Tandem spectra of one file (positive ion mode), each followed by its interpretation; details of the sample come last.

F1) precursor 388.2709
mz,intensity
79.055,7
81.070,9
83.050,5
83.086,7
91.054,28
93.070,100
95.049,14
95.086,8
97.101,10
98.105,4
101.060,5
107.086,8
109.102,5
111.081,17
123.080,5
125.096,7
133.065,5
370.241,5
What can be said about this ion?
The ion is C20H38NO6+. tR 329 s.
Peak assignments: 79.055 C6H7+ | 81.070 C6H9+ | 83.050 C5H7O+ | 83.086 C6H11+ | 91.054 C7H7+ | 93.070 C7H9+ | 95.049 C6H7O+ | 95.086 C7H11+ | 97.101 C7H13+ | 101.060 C5H9O2+ | 107.086 C8H11+ | 109.102 C8H13+ | 111.081 C7H11O+ | 133.065 C9H9O+

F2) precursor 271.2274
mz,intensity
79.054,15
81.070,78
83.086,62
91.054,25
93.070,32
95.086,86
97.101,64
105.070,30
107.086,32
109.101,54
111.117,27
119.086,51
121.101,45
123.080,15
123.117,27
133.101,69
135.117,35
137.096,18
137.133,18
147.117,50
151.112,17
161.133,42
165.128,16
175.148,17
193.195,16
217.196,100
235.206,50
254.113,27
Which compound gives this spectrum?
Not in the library, but it fragments like 12-Hydroxy lauric acid (O=C(O)CCCCCCCCCCCO) offset by +54.0470 = +C4H6. (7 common, 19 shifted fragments) Formula C16H30O3, [M+H]+. The formula is firmer than the structure. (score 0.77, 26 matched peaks). tR 331 s.
Peak assignments: 79.054 C6H7+ | 81.070 C6H9+ | 83.086 C6H11+ | 93.070 C7H9+ | 95.086 C7H11+ | 97.101 C7H13+ | 107.086 C8H11+ | 109.101 C8H13+ | 111.117 C8H15+ | 123.117 C9H15+ | 133.101 C10H13+ | 135.117 C10H15+ | 137.096 C9H13O+ | 137.133 C10H17+ | 147.117 C11H15+ | 175.148 C13H19+ (loss of C3H12O3) | 193.195 C14H25+ (loss of C2H6O3) | 217.196 C16H25+ (loss of 3 H2O) | 235.206 C16H27O+ (loss of 2 H2O)

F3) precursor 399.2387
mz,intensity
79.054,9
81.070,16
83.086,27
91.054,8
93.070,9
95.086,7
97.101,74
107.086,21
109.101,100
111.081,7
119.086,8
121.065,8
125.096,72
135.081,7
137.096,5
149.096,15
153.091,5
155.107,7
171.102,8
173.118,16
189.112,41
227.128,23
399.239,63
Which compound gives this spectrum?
The ion is C21H35O7+. May be an in-source fragment. tR 334 s.
Peak assignments: 79.054 C6H7+ | 81.070 C6H9+ | 83.086 C6H11+ | 91.054 C7H7+ | 93.070 C7H9+ | 95.086 C7H11+ | 97.101 C7H13+ | 107.086 C8H11+ | 109.101 C8H13+ | 111.081 C7H11O+ | 119.086 C9H11+ | 121.065 C8H9O+ | 137.096 C9H13O+ | 149.096 C10H13O+ | 153.091 C9H13O2+ | 155.107 C9H15O2+ | 171.102 C9H15O3+ | 173.118 C9H17O3+ | 189.112 C9H17O4+ | 227.128 C12H19O4+ | 399.239 C21H35O7+ (precursor)

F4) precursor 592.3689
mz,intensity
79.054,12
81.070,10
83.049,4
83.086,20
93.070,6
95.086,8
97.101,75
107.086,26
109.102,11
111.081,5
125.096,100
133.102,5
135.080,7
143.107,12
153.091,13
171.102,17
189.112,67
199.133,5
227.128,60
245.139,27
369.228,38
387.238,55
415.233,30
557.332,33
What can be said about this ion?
Likely formula C29H50O11 ([M+NH4]+, ion C29H54NO11+). tR 335 s.
Peak assignments: 79.054 C6H7+ | 81.070 C6H9+ | 83.049 C5H7O+ | 83.086 C6H11+ | 93.070 C7H9+ | 95.086 C7H11+ | 97.101 C7H13+ | 107.086 C8H11+ | 109.102 C8H13+ | 111.081 C7H11O+ | 133.102 C10H13+ | 143.107 C8H15O2+ | 153.091 C9H13O2+ | 171.102 C9H15O3+ | 189.112 C9H17O4+ | 199.133 C11H19O3+ | 227.128 C12H19O4+ | 245.139 C12H21O5+ | 369.228 C20H33O6+ | 387.238 C20H35O7+ | 415.233 C21H35O8+ | 557.332 C29H49O10+ (loss of H2O + NH3)

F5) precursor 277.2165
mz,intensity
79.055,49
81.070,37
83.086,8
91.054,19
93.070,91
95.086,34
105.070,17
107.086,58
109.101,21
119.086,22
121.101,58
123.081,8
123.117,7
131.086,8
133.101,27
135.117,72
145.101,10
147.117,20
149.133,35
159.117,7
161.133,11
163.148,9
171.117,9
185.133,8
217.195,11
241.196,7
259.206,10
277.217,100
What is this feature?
The ion is C18H29O2+. tR 336 s.
Peak assignments: 79.055 C6H7+ | 81.070 C6H9+ | 83.086 C6H11+ | 91.054 C7H7+ | 93.070 C7H9+ | 95.086 C7H11+ | 105.070 C8H9+ | 107.086 C8H11+ | 109.101 C8H13+ | 119.086 C9H11+ | 123.117 C9H15+ | 131.086 C10H11+ | 133.101 C10H13+ | 135.117 C10H15+ | 145.101 C11H13+ | 147.117 C11H15+ | 149.133 C11H17+ | 159.117 C12H15+ | 161.133 C12H17+ | 163.148 C12H19+ | 217.195 C16H25+ (loss of C2H4O2) | 241.196 C18H25+ (loss of 2 H2O) | 259.206 C18H27O+ (loss of H2O) | 277.217 C18H29O2+ (precursor)

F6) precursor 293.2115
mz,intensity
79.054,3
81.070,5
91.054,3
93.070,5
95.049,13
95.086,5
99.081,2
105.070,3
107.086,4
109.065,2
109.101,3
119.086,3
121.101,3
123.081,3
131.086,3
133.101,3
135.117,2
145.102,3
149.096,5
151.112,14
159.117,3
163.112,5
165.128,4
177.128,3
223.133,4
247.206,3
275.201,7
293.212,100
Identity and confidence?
The ion is C18H29O3+. tR 336 s.
Peak assignments: 79.054 C6H7+ | 81.070 C6H9+ | 91.054 C7H7+ | 93.070 C7H9+ | 95.049 C6H7O+ | 95.086 C7H11+ | 99.081 C6H11O+ | 105.070 C8H9+ | 107.086 C8H11+ | 109.065 C7H9O+ | 109.101 C8H13+ | 119.086 C9H11+ | 131.086 C10H11+ | 133.101 C10H13+ | 135.117 C10H15+ | 145.102 C11H13+ | 149.096 C10H13O+ | 151.112 C10H15O+ | 159.117 C12H15+ | 163.112 C11H15O+ | 165.128 C11H17O+ | 177.128 C12H17O+ | 223.133 C13H19O3+ (loss of C5H10) | 247.206 C17H27O+ (loss of CH2O2) | 275.201 C18H27O2+ (loss of H2O) | 293.212 C18H29O3+ (precursor)

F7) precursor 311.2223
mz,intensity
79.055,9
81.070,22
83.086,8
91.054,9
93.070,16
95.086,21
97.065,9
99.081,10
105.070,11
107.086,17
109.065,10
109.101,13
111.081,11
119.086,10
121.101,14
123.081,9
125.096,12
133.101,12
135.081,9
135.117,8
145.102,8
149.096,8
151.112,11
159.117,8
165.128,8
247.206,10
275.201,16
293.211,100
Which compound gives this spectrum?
The ion is C18H31O4+. tR 338 s.
Peak assignments: 79.055 C6H7+ | 81.070 C6H9+ | 83.086 C6H11+ | 91.054 C7H7+ | 93.070 C7H9+ | 95.086 C7H11+ | 97.065 C6H9O+ | 99.081 C6H11O+ | 105.070 C8H9+ | 107.086 C8H11+ | 109.065 C7H9O+ | 109.101 C8H13+ | 111.081 C7H11O+ | 119.086 C9H11+ | 133.101 C10H13+ | 135.117 C10H15+ | 145.102 C11H13+ | 149.096 C10H13O+ | 151.112 C10H15O+ | 159.117 C12H15+ | 165.128 C11H17O+ | 247.206 C17H27O+ (loss of CH2O2 + H2O) | 275.201 C18H27O2+ (loss of 2 H2O) | 293.211 C18H29O3+ (loss of H2O)

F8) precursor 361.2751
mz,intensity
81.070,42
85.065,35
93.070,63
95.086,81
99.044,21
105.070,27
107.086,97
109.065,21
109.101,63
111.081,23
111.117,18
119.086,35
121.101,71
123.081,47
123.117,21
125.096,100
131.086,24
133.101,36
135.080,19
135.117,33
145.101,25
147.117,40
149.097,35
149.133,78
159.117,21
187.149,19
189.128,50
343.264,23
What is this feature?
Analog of FA 18:4 ethyl ester; mass difference +56.0262, +C3H4O. 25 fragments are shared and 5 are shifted. That gives C23H36O3 ([M+H]+). The formula is firmer than the structure. tR 339 s.
Peak assignments: 81.070 C6H9+ | 85.065 C5H9O+ | 93.070 C7H9+ | 95.086 C7H11+ | 105.070 C8H9+ | 107.086 C8H11+ | 109.101 C8H13+ | 111.081 C7H11O+ | 119.086 C9H11+ | 123.117 C9H15+ | 131.086 C10H11+ | 133.101 C10H13+ | 135.117 C10H15+ | 145.101 C11H13+ | 147.117 C11H15+ | 149.097 C10H13O+ | 149.133 C11H17+ | 159.117 C12H15+ | 189.128 C13H17O+

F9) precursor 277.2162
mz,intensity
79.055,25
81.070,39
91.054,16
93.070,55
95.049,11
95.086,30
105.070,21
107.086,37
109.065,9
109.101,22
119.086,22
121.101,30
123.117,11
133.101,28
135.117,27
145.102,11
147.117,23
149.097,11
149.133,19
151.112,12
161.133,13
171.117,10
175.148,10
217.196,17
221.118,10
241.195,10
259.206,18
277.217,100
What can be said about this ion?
The ion is C18H29O2+. tR 344 s.
Peak assignments: 79.055 C6H7+ | 81.070 C6H9+ | 91.054 C7H7+ | 93.070 C7H9+ | 95.049 C6H7O+ | 95.086 C7H11+ | 105.070 C8H9+ | 107.086 C8H11+ | 109.065 C7H9O+ | 109.101 C8H13+ | 119.086 C9H11+ | 123.117 C9H15+ | 133.101 C10H13+ | 135.117 C10H15+ | 145.102 C11H13+ | 147.117 C11H15+ | 149.097 C10H13O+ | 149.133 C11H17+ | 151.112 C10H15O+ | 161.133 C12H17+ | 175.148 C13H19+ | 217.196 C16H25+ (loss of C2H4O2) | 241.195 C18H25+ (loss of 2 H2O) | 259.206 C18H27O+ (loss of H2O) | 277.217 C18H29O2+ (precursor)

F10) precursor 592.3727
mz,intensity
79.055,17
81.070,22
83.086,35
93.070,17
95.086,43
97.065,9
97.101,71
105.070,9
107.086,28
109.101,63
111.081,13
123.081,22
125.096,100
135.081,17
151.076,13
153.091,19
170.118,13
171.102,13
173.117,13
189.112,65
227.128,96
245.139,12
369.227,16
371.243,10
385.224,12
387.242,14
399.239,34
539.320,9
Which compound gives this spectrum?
Likely formula C29H50O11 ([M+NH4]+, ion C29H54NO11+). tR 345 s.
Peak assignments: 79.055 C6H7+ | 81.070 C6H9+ | 83.086 C6H11+ | 93.070 C7H9+ | 95.086 C7H11+ | 97.065 C6H9O+ | 97.101 C7H13+ | 105.070 C8H9+ | 107.086 C8H11+ | 109.101 C8H13+ | 111.081 C7H11O+ | 151.076 C9H11O2+ | 153.091 C9H13O2+ | 170.118 C9H16NO2+ | 171.102 C9H15O3+ | 173.117 C9H17O3+ | 189.112 C9H17O4+ | 227.128 C12H19O4+ | 245.139 C12H21O5+ | 369.227 C20H33O6+ | 371.243 C20H35O6+ | 385.224 C20H33O7+ | 399.239 C21H35O7+

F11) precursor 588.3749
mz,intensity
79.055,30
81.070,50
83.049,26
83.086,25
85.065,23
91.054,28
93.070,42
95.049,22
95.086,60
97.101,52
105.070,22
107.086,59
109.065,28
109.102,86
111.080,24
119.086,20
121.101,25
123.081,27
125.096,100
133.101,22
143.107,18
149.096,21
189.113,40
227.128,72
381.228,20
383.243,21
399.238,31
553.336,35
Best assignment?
The ion is C30H54NO10+. This ion alone may not settle the call. tR 347 s.
Peak assignments: 79.055 C6H7+ | 81.070 C6H9+ | 83.049 C5H7O+ | 83.086 C6H11+ | 85.065 C5H9O+ | 91.054 C7H7+ | 93.070 C7H9+ | 95.049 C6H7O+ | 95.086 C7H11+ | 97.101 C7H13+ | 105.070 C8H9+ | 107.086 C8H11+ | 109.065 C7H9O+ | 109.102 C8H13+ | 111.080 C7H11O+ | 119.086 C9H11+ | 133.101 C10H13+ | 143.107 C8H15O2+ | 149.096 C10H13O+ | 189.113 C9H17O4+ | 227.128 C12H19O4+ | 381.228 C21H33O6+ | 383.243 C21H35O6+ | 399.238 C21H35O7+ | 553.336 C30H49O9+ (loss of H2O + NH3)

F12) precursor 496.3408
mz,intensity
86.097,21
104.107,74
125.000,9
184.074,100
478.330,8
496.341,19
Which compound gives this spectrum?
LPC 16:0, C24H50NO7P, [M+H]+; lysophosphatidylcholine by its class-specific fragments. tR 348 s.
Peak assignments: 86.097 C5H12N+ | 104.107 C5H14NO+ | 125.000 C2H6O4P+ | 184.074 C5H15NO4P+ | 478.330 C24H49NO6P+ (loss of H2O) | 496.341 C24H51NO7P+ (precursor)

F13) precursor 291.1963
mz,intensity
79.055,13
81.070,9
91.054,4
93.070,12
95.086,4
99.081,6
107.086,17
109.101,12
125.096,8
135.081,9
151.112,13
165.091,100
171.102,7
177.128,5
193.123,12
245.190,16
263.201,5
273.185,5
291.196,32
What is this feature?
The ion is C18H27O3+. tR 348 s.
Peak assignments: 79.055 C6H7+ | 81.070 C6H9+ | 91.054 C7H7+ | 93.070 C7H9+ | 95.086 C7H11+ | 99.081 C6H11O+ | 107.086 C8H11+ | 109.101 C8H13+ | 151.112 C10H15O+ | 165.091 C10H13O2+ | 171.102 C9H15O3+ | 177.128 C12H17O+ | 193.123 C12H17O2+ (loss of C6H10O) | 245.190 C17H25O+ (loss of CH2O2) | 263.201 C17H27O2+ (loss of CO) | 273.185 C18H25O2+ (loss of H2O) | 291.196 C18H27O3+ (precursor)

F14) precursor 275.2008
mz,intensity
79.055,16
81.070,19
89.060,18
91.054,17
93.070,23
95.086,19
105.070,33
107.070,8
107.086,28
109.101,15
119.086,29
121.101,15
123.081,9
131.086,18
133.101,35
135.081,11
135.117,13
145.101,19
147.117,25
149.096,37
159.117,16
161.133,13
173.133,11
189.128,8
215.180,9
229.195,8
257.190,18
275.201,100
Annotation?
The ion is C18H27O2+. Class: Fatty Acyls. tR 349 s.
Peak assignments: 79.055 C6H7+ | 81.070 C6H9+ | 91.054 C7H7+ | 93.070 C7H9+ | 95.086 C7H11+ | 105.070 C8H9+ | 107.086 C8H11+ | 109.101 C8H13+ | 119.086 C9H11+ | 131.086 C10H11+ | 133.101 C10H13+ | 135.117 C10H15+ | 145.101 C11H13+ | 147.117 C11H15+ | 149.096 C10H13O+ | 159.117 C12H15+ | 161.133 C12H17+ | 173.133 C13H17+ | 189.128 C13H17O+ (loss of C5H10O) | 215.180 C16H23+ (loss of C2H4O2) | 229.195 C17H25+ (loss of CH2O2) | 257.190 C18H25O+ (loss of H2O) | 275.201 C18H27O2+ (precursor)

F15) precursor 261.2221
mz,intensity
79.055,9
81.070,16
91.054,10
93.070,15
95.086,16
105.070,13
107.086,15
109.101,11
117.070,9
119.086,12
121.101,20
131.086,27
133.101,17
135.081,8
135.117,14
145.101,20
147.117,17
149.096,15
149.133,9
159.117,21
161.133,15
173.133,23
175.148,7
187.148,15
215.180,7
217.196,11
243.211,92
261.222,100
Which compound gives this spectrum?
The ion is C18H29O+. Class: Fatty Acyls. tR 352 s.
Peak assignments: 79.055 C6H7+ | 81.070 C6H9+ | 91.054 C7H7+ | 93.070 C7H9+ | 95.086 C7H11+ | 105.070 C8H9+ | 107.086 C8H11+ | 109.101 C8H13+ | 117.070 C9H9+ | 119.086 C9H11+ | 131.086 C10H11+ | 133.101 C10H13+ | 135.117 C10H15+ | 145.101 C11H13+ | 147.117 C11H15+ | 149.096 C10H13O+ | 149.133 C11H17+ | 159.117 C12H15+ | 161.133 C12H17+ | 173.133 C13H17+ (loss of C5H12O) | 175.148 C13H19+ (loss of C5H10O) | 187.148 C14H19+ (loss of C4H10O) | 215.180 C16H23+ (loss of C2H6O) | 217.196 C16H25+ (loss of C2H4O) | 243.211 C18H27+ (loss of H2O) | 261.222 C18H29O+ (precursor)

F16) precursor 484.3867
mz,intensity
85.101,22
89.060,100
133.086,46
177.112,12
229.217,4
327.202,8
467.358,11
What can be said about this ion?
Likely formula C24H50O8 ([M+NH4]+, ion C24H54NO8+). Class: Organooxygen compounds. tR 353 s.
Ranked candidates for C24H50O8 [M+NH4]+: 50% CCCCCCCCCCOCCOCCOCCOCCOCCOCCOCCO | 50% not listed
Peak assignments: 85.101 C6H13+ | 89.060 C4H9O2+ | 133.086 C6H13O3+ | 177.112 C8H17O4+ | 229.217 C14H29O2+ | 327.202 C14H31O8+ | 467.358 C24H51O8+ (loss of NH3)

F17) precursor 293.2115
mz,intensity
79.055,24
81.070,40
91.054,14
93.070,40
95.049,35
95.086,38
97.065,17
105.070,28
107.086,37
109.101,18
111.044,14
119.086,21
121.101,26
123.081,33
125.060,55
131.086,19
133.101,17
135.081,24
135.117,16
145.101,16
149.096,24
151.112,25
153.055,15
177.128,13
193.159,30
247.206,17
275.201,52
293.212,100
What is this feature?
The ion is C18H29O3+. tR 353 s.
Peak assignments: 79.055 C6H7+ | 81.070 C6H9+ | 91.054 C7H7+ | 93.070 C7H9+ | 95.049 C6H7O+ | 95.086 C7H11+ | 97.065 C6H9O+ | 105.070 C8H9+ | 107.086 C8H11+ | 109.101 C8H13+ | 111.044 C6H7O2+ | 119.086 C9H11+ | 125.060 C7H9O2+ | 131.086 C10H11+ | 133.101 C10H13+ | 135.117 C10H15+ | 145.101 C11H13+ | 149.096 C10H13O+ | 151.112 C10H15O+ | 153.055 C8H9O3+ | 177.128 C12H17O+ | 193.159 C13H21O+ | 247.206 C17H27O+ (loss of CH2O2) | 275.201 C18H27O2+ (loss of H2O) | 293.212 C18H29O3+ (precursor)

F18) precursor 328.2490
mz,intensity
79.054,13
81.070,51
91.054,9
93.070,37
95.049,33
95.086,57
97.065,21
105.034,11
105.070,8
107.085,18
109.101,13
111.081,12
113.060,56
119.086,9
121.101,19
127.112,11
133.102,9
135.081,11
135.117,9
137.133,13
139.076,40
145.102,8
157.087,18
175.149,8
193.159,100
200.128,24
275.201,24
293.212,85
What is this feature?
The ion is C18H34NO4+. tR 354 s.
Peak assignments: 79.054 C6H7+ | 81.070 C6H9+ | 91.054 C7H7+ | 93.070 C7H9+ | 95.049 C6H7O+ | 95.086 C7H11+ | 97.065 C6H9O+ | 105.034 C7H5O+ | 105.070 C8H9+ | 107.085 C8H11+ | 109.101 C8H13+ | 111.081 C7H11O+ | 113.060 C6H9O2+ | 119.086 C9H11+ | 127.112 C8H15O+ | 133.102 C10H13+ | 135.117 C10H15+ | 137.133 C10H17+ | 139.076 C8H11O2+ | 145.102 C11H13+ | 157.087 C8H13O3+ | 175.149 C13H19+ | 193.159 C13H21O+ | 200.128 C10H18NO3+ | 275.201 C18H27O2+ (loss of 2 H2O + NH3) | 293.212 C18H29O3+ (loss of H2O + NH3)

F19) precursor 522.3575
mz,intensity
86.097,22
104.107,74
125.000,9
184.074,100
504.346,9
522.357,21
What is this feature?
LPC 18:1, C26H52NO7P, [M+H]+; lysophosphatidylcholine by its class-specific fragments. tR 355 s.
Peak assignments: 86.097 C5H12N+ | 104.107 C5H14NO+ | 125.000 C2H6O4P+ | 184.074 C5H15NO4P+ | 504.346 C26H51NO6P+ (loss of H2O) | 522.357 C26H53NO7P+ (precursor)

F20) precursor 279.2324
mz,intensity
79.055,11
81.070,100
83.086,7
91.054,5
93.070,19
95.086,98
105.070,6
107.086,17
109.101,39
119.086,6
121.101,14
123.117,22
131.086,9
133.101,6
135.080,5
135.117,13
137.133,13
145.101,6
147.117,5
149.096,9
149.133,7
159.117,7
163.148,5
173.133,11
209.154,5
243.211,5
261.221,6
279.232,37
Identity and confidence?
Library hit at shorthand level: FA 18:3 | C18H30O2 | [M+H]+. Compound class: fatty acid. tR 356 s.
Peak assignments: 79.055 C6H7+ | 81.070 C6H9+ | 83.086 C6H11+ | 91.054 C7H7+ | 93.070 C7H9+ | 95.086 C7H11+ | 105.070 C8H9+ | 107.086 C8H11+ | 109.101 C8H13+ | 119.086 C9H11+ | 123.117 C9H15+ | 131.086 C10H11+ | 133.101 C10H13+ | 135.117 C10H15+ | 137.133 C10H17+ | 145.101 C11H13+ | 147.117 C11H15+ | 149.096 C10H13O+ | 149.133 C11H17+ | 163.148 C12H19+ | 209.154 C13H21O2+ (loss of C5H10) | 243.211 C18H27+ (loss of 2 H2O) | 261.221 C18H29O+ (loss of H2O) | 279.232 C18H31O2+ (precursor)

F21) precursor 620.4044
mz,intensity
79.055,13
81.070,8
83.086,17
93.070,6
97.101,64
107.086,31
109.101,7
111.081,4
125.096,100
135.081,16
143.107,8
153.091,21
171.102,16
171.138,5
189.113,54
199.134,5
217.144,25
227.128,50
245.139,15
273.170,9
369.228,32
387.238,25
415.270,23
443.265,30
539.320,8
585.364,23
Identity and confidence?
Likely formula C31H54O11 ([M+NH4]+, ion C31H58NO11+). tR 356 s.
Peak assignments: 79.055 C6H7+ | 81.070 C6H9+ | 83.086 C6H11+ | 93.070 C7H9+ | 97.101 C7H13+ | 107.086 C8H11+ | 109.101 C8H13+ | 111.081 C7H11O+ | 143.107 C8H15O2+ | 153.091 C9H13O2+ | 171.102 C9H15O3+ | 171.138 C10H19O2+ | 189.113 C9H17O4+ | 199.134 C11H19O3+ | 217.144 C11H21O4+ | 227.128 C12H19O4+ | 245.139 C12H21O5+ | 273.170 C14H25O5+ | 369.228 C20H33O6+ | 387.238 C20H35O7+ | 415.270 C22H39O7+ | 443.265 C23H39O8+ | 585.364 C31H53O10+ (loss of H2O + NH3)

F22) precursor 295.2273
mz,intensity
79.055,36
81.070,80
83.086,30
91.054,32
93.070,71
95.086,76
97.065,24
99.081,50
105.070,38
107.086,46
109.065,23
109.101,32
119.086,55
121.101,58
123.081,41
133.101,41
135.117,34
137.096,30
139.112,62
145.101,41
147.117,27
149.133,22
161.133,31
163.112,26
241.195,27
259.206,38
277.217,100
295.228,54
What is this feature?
The ion is C18H31O3+. tR 359 s.
Peak assignments: 79.055 C6H7+ | 81.070 C6H9+ | 83.086 C6H11+ | 91.054 C7H7+ | 93.070 C7H9+ | 95.086 C7H11+ | 97.065 C6H9O+ | 99.081 C6H11O+ | 105.070 C8H9+ | 107.086 C8H11+ | 109.065 C7H9O+ | 109.101 C8H13+ | 119.086 C9H11+ | 133.101 C10H13+ | 135.117 C10H15+ | 137.096 C9H13O+ | 139.112 C9H15O+ | 145.101 C11H13+ | 147.117 C11H15+ | 149.133 C11H17+ | 161.133 C12H17+ | 163.112 C11H15O+ | 241.195 C18H25+ (loss of 3 H2O) | 259.206 C18H27O+ (loss of 2 H2O) | 277.217 C18H29O2+ (loss of H2O) | 295.228 C18H31O3+ (precursor)

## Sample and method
Study organism: Homo sapiens
Mass spectrometer: Q Exactive
Preparation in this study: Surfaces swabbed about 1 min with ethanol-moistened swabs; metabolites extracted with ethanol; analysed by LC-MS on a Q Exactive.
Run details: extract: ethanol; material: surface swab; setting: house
Project: Homechem LCMS data
